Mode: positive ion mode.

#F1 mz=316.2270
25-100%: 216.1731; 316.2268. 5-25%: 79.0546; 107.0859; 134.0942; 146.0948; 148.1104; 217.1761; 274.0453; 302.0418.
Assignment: Composition C20H30NO2+; not identified further. Elutes at 4.1 min.
Annotated peaks: m/z 79.0546 C6H7+; m/z 107.0859 C8H11+; m/z 134.0942 C9H12N+ (C11H18O2 lost); m/z 146.0948 C10H12N+ (C10H18O2 lost); m/z 148.1104 C10H14N+ (C10H16O2 lost); m/z 216.1731 C15H22N+ (C5H8O2 lost); m/z 316.2268 C20H30NO2+ precursor

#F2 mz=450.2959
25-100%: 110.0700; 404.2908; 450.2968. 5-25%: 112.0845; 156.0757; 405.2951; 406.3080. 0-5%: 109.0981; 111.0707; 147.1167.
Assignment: Tentative composition C24H40N3O5+. Elutes at 4.2 min.
Annotated peaks: m/z 110.0700 C5H8N3+; m/z 147.1167 C11H15+; m/z 156.0757 C6H10N3O2+; m/z 404.2908 C23H38N3O3+ (CH2O2 lost); m/z 450.2968 C24H40N3O5+ precursor

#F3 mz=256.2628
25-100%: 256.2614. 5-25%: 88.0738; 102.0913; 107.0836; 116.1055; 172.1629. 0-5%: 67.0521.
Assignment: C16H34NO+; most likely C16H33NO as [M+H]+. No structure assigned. Likely class: Fatty Acyls. Elutes at 7.7 min.
Annotated peaks: m/z 88.0738 C4H10NO+ (C12H24 lost); m/z 102.0913 C5H12NO+ (C11H22 lost); m/z 107.0836 C8H11+ (C8H23NO lost); m/z 116.1055 C6H14NO+ (C10H20 lost); m/z 256.2614 C16H34NO+ precursor
Ranked candidates for C16H33NO [M+H]+: N-hexyldecanamide, CCCCCCCCCC(=O)NCCCCCC (10%); something else (90%)

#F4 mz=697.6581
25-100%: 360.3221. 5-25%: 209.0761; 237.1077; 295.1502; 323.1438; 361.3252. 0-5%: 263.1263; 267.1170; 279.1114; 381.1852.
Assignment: Composition C44H86N2NaO2+; not identified further. Elutes at 9.2 min.

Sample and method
Species: Ceratotherium simum simum
Mass spectrometer: maXis
Preparation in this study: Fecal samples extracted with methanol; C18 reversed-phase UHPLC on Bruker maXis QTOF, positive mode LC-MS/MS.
Extract: methanol
Method: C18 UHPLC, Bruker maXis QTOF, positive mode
Material: feces
Data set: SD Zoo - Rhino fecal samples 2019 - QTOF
Keywords: rhino, transition, fecal metabolome
MassIVE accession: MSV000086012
